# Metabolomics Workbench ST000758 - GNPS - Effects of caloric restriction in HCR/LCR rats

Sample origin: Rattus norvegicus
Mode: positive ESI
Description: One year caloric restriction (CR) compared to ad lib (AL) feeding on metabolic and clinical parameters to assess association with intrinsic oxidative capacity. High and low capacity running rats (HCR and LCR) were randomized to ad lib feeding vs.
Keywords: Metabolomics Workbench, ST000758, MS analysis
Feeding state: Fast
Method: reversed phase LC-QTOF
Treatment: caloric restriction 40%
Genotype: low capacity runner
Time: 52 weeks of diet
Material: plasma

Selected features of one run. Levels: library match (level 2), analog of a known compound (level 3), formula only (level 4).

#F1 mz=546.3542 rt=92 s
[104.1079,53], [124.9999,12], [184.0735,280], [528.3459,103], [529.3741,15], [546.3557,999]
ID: LPC 20:3, C28H52NO7P, [M+H]+; lysophosphatidylcholine by its class-specific fragments.
Peaks:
104.1079 C5H14NO+
124.9999 C2H6O4P+
184.0735 C5H15NO4P+
528.3459 C28H51NO6P+ loss of H2O
546.3557 C28H53NO7P+ (precursor)

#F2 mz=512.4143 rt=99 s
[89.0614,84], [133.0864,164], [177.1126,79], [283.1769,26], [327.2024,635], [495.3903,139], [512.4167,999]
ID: Ion C26H58NO8+, likely [M+NH4]+ of C26H54O8; structure open.
Peaks:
133.0864 C6H13O3+
177.1126 C8H17O4+
283.1769 C12H27O7+
327.2024 C14H31O8+
495.3903 C26H55O8+ loss of NH3
512.4167 C26H58NO8+ (precursor)
Chance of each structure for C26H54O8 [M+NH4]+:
Dodecylheptaglycol, CCCCCCCCCCCCOCCOCCOCCOCCOCCOCCOCCO 0.18
CCCCCCCCCCC(C)OCCOCCOCCOCCOCCOCCOCCO (in silico) 0.07
CCCCCCCC(CCCC)OCCOCCOCCOCCOCCOCCOCCO 0.06
not listed 0.69

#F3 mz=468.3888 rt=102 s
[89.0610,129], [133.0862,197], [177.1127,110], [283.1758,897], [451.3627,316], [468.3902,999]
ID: Ion C24H54NO7+, likely [M+NH4]+ of C24H50O7; structure open. Likely class: Organooxygen compounds.
Peaks:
283.1758 C12H27O7+
451.3627 C24H51O7+ loss of NH3
468.3902 C24H54NO7+ (precursor)
Chance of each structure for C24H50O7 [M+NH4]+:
Hexaethylene glycol monododecyl ether, CCCCCCCCCCCCOCCOCCOCCOCCOCCOCCO 0.45
CCCCCCCCCCC(C)OCCOCCOCCOCCOCCOCCO (in silico) 0.04
CCCCCCCC(CCCC)OCCOCCOCCOCCOCCOCCO 0.03
not listed 0.48

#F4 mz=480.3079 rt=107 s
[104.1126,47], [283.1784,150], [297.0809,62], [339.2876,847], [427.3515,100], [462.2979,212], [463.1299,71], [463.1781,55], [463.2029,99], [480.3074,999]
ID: lysophosphatidylethanolamine; LPE 18:1; C23H46NO7P; [M+H]+.
Peaks:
283.1784 C15H25NO4+•
462.2979 C23H45NO6P+ loss of H2O
480.3074 C23H47NO7P+ (precursor)

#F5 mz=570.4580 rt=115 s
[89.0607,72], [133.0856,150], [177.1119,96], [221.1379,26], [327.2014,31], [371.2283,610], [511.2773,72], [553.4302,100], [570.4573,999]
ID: Ion C29H64NO9+, likely [M+NH4]+ of C29H60O9; structure open.
Peaks:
89.0607 C4H9O2+
133.0856 C6H13O3+
177.1119 C8H17O4+
221.1379 C10H21O5+
327.2014 C14H31O8+
371.2283 C16H35O9+
553.4302 C29H61O9+ loss of NH3
570.4573 C29H64NO9+ (precursor)
Chance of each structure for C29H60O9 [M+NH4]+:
CCCCCCCCCCCC(C)OCCOCCOCCOCCOCCOCCOCCOCCO 0.23
CCCCCCCCCCCCCOCCOCCOCCOCCOCCOCCOCCOCCO 0.06
CCCCCCC(CCCCCC)OCCOCCOCCOCCOCCOCCOCCOCCO (in silico) 0.03
not listed 0.68

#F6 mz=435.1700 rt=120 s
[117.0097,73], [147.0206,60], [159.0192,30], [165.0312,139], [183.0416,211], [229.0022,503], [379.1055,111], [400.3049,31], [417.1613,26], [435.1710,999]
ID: Ion C19H33O7P2+, likely [M+H]+ of C19H32O7P2; structure open. Likely class: Benzene and substituted derivatives.
Peaks:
147.0206 C5H8O3P+
165.0312 C5H10O4P+
229.0022 C5H11O6P2+
379.1055 C15H25O7P2+ loss of C4H8
417.1613 C19H31O6P2+ loss of H2O
435.1710 C19H33O7P2+ (precursor)
Chance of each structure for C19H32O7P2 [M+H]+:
CC(C)(C)c1ccc(OP2OCC(CO)(COP(O)O)CO2)c(C(C)(C)C)c1 (in silico) 0.20
not listed 0.80

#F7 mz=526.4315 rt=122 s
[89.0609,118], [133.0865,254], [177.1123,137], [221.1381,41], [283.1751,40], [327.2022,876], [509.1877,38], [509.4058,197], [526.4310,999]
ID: Ion C27H60NO8+, likely [M+NH4]+ of C27H56O8; structure open. Likely class: Organooxygen compounds.
Peaks:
283.1751 C12H27O7+
327.2022 C14H31O8+
509.4058 C27H57O8+ loss of NH3
526.4310 C27H60NO8+ (precursor)

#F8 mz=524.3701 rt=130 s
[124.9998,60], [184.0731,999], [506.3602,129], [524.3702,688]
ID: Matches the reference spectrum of LPC 18:0: C26H54NO7P, ion [M+H]+.
Peaks:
184.0731 C5H15NO4P+
506.3602 C26H53NO6P+ loss of H2O
524.3702 C26H55NO7P+ (precursor)

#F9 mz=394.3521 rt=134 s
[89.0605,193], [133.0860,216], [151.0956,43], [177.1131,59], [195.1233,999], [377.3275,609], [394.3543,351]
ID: Ion C21H48NO5+, likely [M+NH4]+ of C21H44O5; structure open. Likely class: Organooxygen compounds.
Peaks:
195.1233 C8H19O5+
377.3275 C21H45O5+ loss of NH3
394.3543 C21H48NO5+ (precursor)
Chance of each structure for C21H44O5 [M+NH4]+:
2-[2-[2-(2-tridecoxyethoxy)ethoxy]ethoxy]ethanol, CCCCCCCCCCCCCOCCOCCOCCOCCO 0.26
2-[2-[2-[2-(11-methyldodecoxy)ethoxy]ethoxy]ethoxy]ethanol, CC(C)CCCCCCCCCCOCCOCCOCCOCCO 0.03
not listed 0.71

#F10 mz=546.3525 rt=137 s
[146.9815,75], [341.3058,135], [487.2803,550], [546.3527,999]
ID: Lipid LPC 18:0 (C26H54NO7P, [M+Na]+), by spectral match.
Peaks:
146.9815 C2H5NaO4P+
341.3058 C21H41O3+
487.2803 C23H45NaO7P+ loss of C3H9N
546.3527 C26H54NNaO7P+ (precursor)

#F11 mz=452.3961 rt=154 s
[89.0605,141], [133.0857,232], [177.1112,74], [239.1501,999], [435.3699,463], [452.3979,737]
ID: Ion C24H54NO6+, likely [M+NH4]+ of C24H50O6; structure open. Likely class: Organooxygen compounds.
Peaks:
239.1501 C10H23O6+
435.3699 C24H51O6+ loss of NH3
452.3979 C24H54NO6+ (precursor)
Chance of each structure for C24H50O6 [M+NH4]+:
CCCCCCCCCCCCCCOCCOCCOCCOCCOCCO 0.43
CCCCCCCCCCCCC(C)OCCOCCOCCOCCOCCO (in silico) 0.05
not listed 0.52

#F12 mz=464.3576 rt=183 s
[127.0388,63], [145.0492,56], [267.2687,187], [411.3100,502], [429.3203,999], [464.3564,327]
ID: Ion C24H50NO7+, likely [M+NH4]+ of C24H46O7; structure open.
Peaks:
127.0388 C6H7O3+
145.0492 C6H9O4+
267.2687 C18H35O+
411.3100 C24H43O5+ loss of 2 H2O + NH3
429.3203 C24H45O6+ loss of H2O + NH3
464.3564 C24H50NO7+ (precursor)
Chance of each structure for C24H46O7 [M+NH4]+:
CCCCCCCCCCCCCCCCCC(=O)OCC1OC(O)C(O)C(O)C1O 0.21
CCCCCCCCCCCCCCCCCC(=O)OC1C(O)OC(CO)C(O)C1O 0.05
CCCCCCCCCCCCCCCCCC(=O)OC1C(O)C(O)OC(CO)C1O 0.04
CCCCCCCCCCCCCCCCCC(=O)OC1C(O)C(O)C(O)C(O)C1O 0.04
CCCCCCCCCCCCCCCCCC(=O)OCC(O)C(O)C(O)C(O)C=O 0.03
not listed 0.63

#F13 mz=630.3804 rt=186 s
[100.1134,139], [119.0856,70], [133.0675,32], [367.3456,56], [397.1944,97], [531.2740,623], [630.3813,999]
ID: No annotation.

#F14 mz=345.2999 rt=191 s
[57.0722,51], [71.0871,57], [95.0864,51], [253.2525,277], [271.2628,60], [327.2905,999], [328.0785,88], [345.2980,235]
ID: Ion formula C20H41O4+; adduct and structure open. Likely class: Glycerolipids.
Peaks:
95.0864 C7H11+
253.2525 C17H33O+ loss of C3H8O3
271.2628 C17H35O2+ loss of C3H6O2
327.2905 C20H39O3+ loss of H2O
345.2980 C20H41O4+ (precursor)

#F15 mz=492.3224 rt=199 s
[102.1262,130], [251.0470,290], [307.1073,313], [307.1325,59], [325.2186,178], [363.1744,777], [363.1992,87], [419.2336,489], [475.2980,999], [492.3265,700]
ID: Ion C28H47NO4P+, likely [M+NH4]+ of C28H43O4P; structure open. Likely class: Organic phosphoric acids and derivatives.
Peaks:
251.0470 C12H12O4P+
363.1744 C20H28O4P+
419.2336 C24H36O4P+ loss of C4H11N
475.2980 C28H44O4P+ loss of NH3
492.3265 C28H47NO4P+ (precursor)
Chance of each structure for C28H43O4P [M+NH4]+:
bis(2,4-ditert-butylphenyl) hydrogen phosphate, CC(C)(C)c1ccc(OP(=O)(O)Oc2ccc(C(C)(C)C)cc2C(C)(C)C)c(C(C)(C)C)c1 0.61
not listed 0.39

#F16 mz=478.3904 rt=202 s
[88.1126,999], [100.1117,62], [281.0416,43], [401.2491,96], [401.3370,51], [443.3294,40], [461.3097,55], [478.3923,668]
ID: Ion formula C29H52NO4+; adduct and structure open.
Peaks:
88.1126 C5H14N+
100.1117 C6H14N+
478.3923 C29H52NO4+ (precursor)

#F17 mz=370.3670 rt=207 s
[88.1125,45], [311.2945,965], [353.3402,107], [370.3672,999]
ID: Ion formula C23H48NO2+; adduct and structure open.
Peaks:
88.1125 C5H14N+
311.2945 C20H39O2+ loss of C3H9N
353.3402 C23H45O2+ loss of NH3
370.3672 C23H48NO2+ (precursor)

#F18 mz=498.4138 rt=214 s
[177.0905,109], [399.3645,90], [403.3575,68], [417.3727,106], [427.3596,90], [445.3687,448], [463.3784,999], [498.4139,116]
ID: Ion C29H56NO5+, likely [M+NH4]+ of C29H52O5; structure open.
Peaks:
177.0905 C11H13O2+
399.3645 C28H47O+ loss of CH9NO4
403.3575 C27H47O2+ loss of C2H9NO3
417.3727 C28H49O2+ loss of CH7NO3
427.3596 C29H47O2+ loss of H9NO3
445.3687 C29H49O3+ loss of 2 H2O + NH3
463.3784 C29H51O4+ loss of H2O + NH3
498.4139 C29H56NO5+ (precursor)

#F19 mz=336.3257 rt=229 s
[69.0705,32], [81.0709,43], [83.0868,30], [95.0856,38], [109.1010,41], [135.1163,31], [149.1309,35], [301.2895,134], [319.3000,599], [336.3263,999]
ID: Ion formula C22H42NO+; adduct and structure open.
Peaks:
69.0705 C5H9+
81.0709 C6H9+
95.0856 C7H11+
109.1010 C8H13+
135.1163 C10H15+
301.2895 C22H37+ loss of H2O + NH3
319.3000 C22H39O+ loss of NH3
336.3263 C22H42NO+ (precursor)

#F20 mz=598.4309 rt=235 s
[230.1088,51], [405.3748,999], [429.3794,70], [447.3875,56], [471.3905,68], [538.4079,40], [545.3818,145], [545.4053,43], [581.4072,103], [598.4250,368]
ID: Ion C33H60NO8+, likely [M+NH4]+ of C33H56O8; structure open.
Peaks:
405.3748 C27H49O2+
545.3818 C33H53O6+ loss of 2 H2O + NH3
545.4053 C30H57O8+ loss of C3H3N
581.4072 C33H57O8+ loss of NH3
Chance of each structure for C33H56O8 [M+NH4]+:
CCCCCCCCCCCCCCCCCCCCCc1cc(O)cc(OC2OC(C(=O)O)C(O)C(O)C2O)c1 (in silico) 0.21
not listed 0.79

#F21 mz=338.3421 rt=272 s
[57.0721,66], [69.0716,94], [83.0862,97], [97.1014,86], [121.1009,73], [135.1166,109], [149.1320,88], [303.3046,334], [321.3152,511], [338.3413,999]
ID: Ion formula C22H44NO+; adduct and structure open. Likely class: Fatty Acyls.
Peaks:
83.0862 C6H11+
97.1014 C7H13+
121.1009 C9H13+
135.1166 C10H15+
149.1320 C11H17+
303.3046 C22H39+ loss of H2O + NH3
321.3152 C22H41O+ loss of NH3
338.3413 C22H44NO+ (precursor)

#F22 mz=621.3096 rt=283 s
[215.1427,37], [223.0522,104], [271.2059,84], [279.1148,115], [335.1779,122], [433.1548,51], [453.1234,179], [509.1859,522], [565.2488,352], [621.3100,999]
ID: Ion C33H51O7P2+, likely [M+H]+ of C33H50O7P2; structure open.
Peaks:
215.1427 C15H19O+
223.0522 C11H12O3P+
271.2059 C19H27O+
279.1148 C15H20O3P+
335.1779 C19H28O3P+
433.1548 C19H31O7P2+
453.1234 C21H27O7P2+
509.1859 C25H35O7P2+
565.2488 C29H43O7P2+ loss of C4H8
621.3100 C33H51O7P2+ (precursor)
Chance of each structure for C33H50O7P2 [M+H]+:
CC(C)(C)c1ccc(OP2OCC3(CO2)COP(=O)(Oc2ccc(C(C)(C)C)cc2C(C)(C)C)OC3)c(C(C)(C)C)c1 0.30
CC(C)(C)c1ccc(OP2(=O)OCC3(CO2)COP(=O)(c2ccc(C(C)(C)C)cc2C(C)(C)C)OC3)c(C(C)(C)C)c1 (in silico) 0.04
not listed 0.66

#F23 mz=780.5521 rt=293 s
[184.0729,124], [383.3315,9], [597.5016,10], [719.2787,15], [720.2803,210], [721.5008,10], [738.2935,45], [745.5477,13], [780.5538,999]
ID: Level 3: PC 36:5 | C44H78NO8P | [M+H]+.
Peaks:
184.0729 C5H15NO4P+
383.3315 C27H43O+
780.5538 C44H79NO8P+ (precursor)

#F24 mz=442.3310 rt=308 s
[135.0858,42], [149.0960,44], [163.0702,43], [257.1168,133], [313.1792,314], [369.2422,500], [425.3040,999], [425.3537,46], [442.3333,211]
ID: Ion formula C28H44NO3+; adduct and structure open.
Peaks:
149.0960 C10H13O+
257.1168 C16H17O3+
313.1792 C20H25O3+
369.2422 C24H33O3+ loss of C4H11N
425.3040 C28H41O3+ loss of NH3
442.3333 C28H44NO3+ (precursor)

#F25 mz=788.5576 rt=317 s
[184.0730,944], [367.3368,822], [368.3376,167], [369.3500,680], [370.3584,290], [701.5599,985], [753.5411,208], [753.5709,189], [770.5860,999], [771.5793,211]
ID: ether phosphatidylcholine; PC O-38:8; C46H78NO7P; [M+H]+.
Peaks:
184.0730 C5H15NO4P+
367.3368 C27H43+

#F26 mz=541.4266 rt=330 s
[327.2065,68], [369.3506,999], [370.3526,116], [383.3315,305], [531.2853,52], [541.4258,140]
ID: Ion formula C35H57O4+; adduct and structure open. Likely class: Steroids and steroid derivatives.
Peaks:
369.3506 C27H45+
383.3315 C27H43O+
541.4258 C35H57O4+ (precursor)

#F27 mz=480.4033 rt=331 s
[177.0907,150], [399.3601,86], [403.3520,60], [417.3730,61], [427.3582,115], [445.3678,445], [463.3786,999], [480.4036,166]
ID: Ion formula C29H54NO4+; adduct and structure open.
Peaks:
177.0907 C11H13O2+
417.3730 C28H49O2+ loss of CH5NO2
427.3582 C29H47O2+ loss of 2 H2O + NH3
445.3678 C29H49O3+ loss of H2O + NH3
463.3786 C29H51O4+ loss of NH3
480.4036 C29H54NO4+ (precursor)

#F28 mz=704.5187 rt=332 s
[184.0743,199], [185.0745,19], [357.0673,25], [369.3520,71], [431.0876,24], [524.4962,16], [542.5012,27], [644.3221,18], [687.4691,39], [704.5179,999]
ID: [M+H]+ of PC 30:1, C38H74NO8P (rule-based lipid annotation).
Peaks:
184.0743 C5H15NO4P+
369.3520 C27H45+
704.5179 C38H75NO8P+ (precursor)

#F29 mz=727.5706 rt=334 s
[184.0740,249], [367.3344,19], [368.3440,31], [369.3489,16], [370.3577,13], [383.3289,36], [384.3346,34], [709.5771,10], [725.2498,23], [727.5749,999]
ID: Level 3: SM 36:3;O2 | C41H79N2O6P | [M+H]+.
Peaks:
184.0740 C5H15NO4P+
367.3344 C22H43N2O2+
369.3489 C22H45N2O2+
383.3289 C22H43N2O3+
727.5749 C41H80N2O6P+ (precursor)

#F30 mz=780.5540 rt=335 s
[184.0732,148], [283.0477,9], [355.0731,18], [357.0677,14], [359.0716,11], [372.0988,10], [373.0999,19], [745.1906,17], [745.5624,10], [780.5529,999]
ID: PC 36:5, C44H78NO8P, [M+H]+; phosphatidylcholine by its class-specific fragments.
Peaks:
184.0732 C5H15NO4P+
780.5529 C44H79NO8P+ (precursor)

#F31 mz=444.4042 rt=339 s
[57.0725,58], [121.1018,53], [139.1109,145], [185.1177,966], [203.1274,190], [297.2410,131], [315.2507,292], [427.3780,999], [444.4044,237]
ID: Ion C26H54NO4+, likely [M+NH4]+ of C26H50O4; structure open. Likely class: Fatty Acyls.
Peaks:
121.1018 C9H13+
185.1177 C10H17O3+
203.1274 C10H19O4+
427.3780 C26H51O4+ loss of NH3
444.4044 C26H54NO4+ (precursor)
Chance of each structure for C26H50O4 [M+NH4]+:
Dioctyl sebacate, CCCCCCCCOC(=O)CCCCCCCCC(=O)OCCCCCCCC 0.30
bis (2ethylhexyl) sebacate, CCCCC(CC)COC(=O)CCCCCCCCC(=O)OCC(CC)CCCC 0.09
bis(6-methylheptyl) decanedioate, CC(C)CCCCCOC(=O)CCCCCCCCC(=O)OCCCCCC(C)C 0.07
not listed 0.54

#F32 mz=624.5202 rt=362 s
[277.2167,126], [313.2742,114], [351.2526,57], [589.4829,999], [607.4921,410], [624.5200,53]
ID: Ion C37H70NO6+, likely [M+NH4]+ of C37H66O6; structure open. Likely class: Glycerolipids.
Peaks:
277.2167 C18H29O2+
313.2742 C19H37O3+
351.2526 C21H35O4+
589.4829 C37H65O5+ loss of H2O + NH3
607.4921 C37H67O6+ loss of NH3
624.5200 C37H70NO6+ (precursor)

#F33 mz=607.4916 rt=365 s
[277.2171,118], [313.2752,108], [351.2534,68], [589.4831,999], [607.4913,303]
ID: Ion formula C37H67O6+; adduct and structure open. Likely class: Glycerolipids. May be an in-source fragment of F32.
Peaks:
277.2171 C18H29O2+
313.2752 C19H37O3+
351.2534 C21H35O4+
589.4831 C37H65O5+ loss of H2O
607.4913 C37H67O6+ (precursor)

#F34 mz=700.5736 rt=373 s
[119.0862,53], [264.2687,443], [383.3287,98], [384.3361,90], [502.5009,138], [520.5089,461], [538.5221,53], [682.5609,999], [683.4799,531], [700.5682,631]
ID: Level 3: HexCer 18:1;O2/16:0 | C40H77NO8 | [M+H]+.
Peaks:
119.0862 C9H11+
264.2687 C18H34N+
502.5009 C34H64NO+
520.5089 C34H66NO2+
538.5221 C34H68NO3+
682.5609 C40H76NO7+ loss of H2O
700.5682 C40H78NO8+ (precursor)

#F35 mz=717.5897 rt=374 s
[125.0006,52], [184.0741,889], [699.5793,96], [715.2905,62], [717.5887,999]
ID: SM 35:1;O2, C40H81N2O6P, [M+H]+; sphingomyelin by its class-specific fragments.
Peaks:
125.0006 C2H6O4P+
184.0741 C5H15NO4P+
699.5793 C40H80N2O5P+ loss of H2O
717.5887 C40H82N2O6P+ (precursor)

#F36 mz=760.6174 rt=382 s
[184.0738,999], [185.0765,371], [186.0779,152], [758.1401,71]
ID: ether phosphatidylcholine; PC O-35:1; C43H86NO7P; [M+H]+.
Peaks:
184.0738 C5H15NO4P+

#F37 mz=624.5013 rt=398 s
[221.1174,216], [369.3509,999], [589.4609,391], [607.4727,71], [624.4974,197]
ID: Ion C40H66NO4+, likely [M+NH4]+ of C40H62O4; structure open.
Peaks:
221.1174 C13H17O3+
369.3509 C27H45+
589.4609 C40H61O3+ loss of H2O + NH3
607.4727 C40H63O4+ loss of NH3
624.4974 C40H66NO4+ (precursor)
Chance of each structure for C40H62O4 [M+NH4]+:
CC(C)CCCC(C)C1CCC2C3CC=C4CC(OC(=O)CCCCOC(=O)C5CC6C=CC5C6)CCC4(C)C3CCC12C 0.11
not listed 0.89

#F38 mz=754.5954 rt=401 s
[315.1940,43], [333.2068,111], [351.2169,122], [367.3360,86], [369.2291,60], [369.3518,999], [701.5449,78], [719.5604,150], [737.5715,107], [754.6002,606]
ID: Ion C47H80NO6+, likely [M+NH4]+ of C47H76O6; structure open. Likely class: Steroids and steroid derivatives.
Peaks:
333.2068 C20H29O4+
351.2169 C20H31O5+
367.3360 C27H43+
369.2291 C20H33O6+
369.3518 C27H45+
719.5604 C47H75O5+ loss of H2O + NH3
737.5715 C47H77O6+ loss of NH3
754.6002 C47H80NO6+ (precursor)
Chance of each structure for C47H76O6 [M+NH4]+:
CCCCCC(C=CC1C2CC(OO2)C1CC=CCCCC(=O)OC1CCC2(C)C(=CCC3C2CCC2(C)C(C(C)CCCC(C)C)CCC32)C1)OO 0.09
CCCCCC(O)C=CC1C(=O)CC(O)C1CC(=O)CCCCC(=O)OC1CCC2(C)C(=CCC3C2CCC2(C)C(C(C)CCCC(C)C)CCC32)C1 (in silico) 0.08
CCCCCC=CCC(C=CC1C2CC(OO2)C1CCCC(=O)OC1CCC2(C)C(=CCC3C2CCC2(C)C(C(C)CCCC(C)C)CCC32)C1)OO 0.06
CCCCCC=CC=CC1CC(C(CC=CCCCC(=O)OC2CCC3(C)C(=CCC4C3CCC3(C)C(C(C)CCCC(C)C)CCC43)C2)OO)OO1 0.04
not listed 0.73
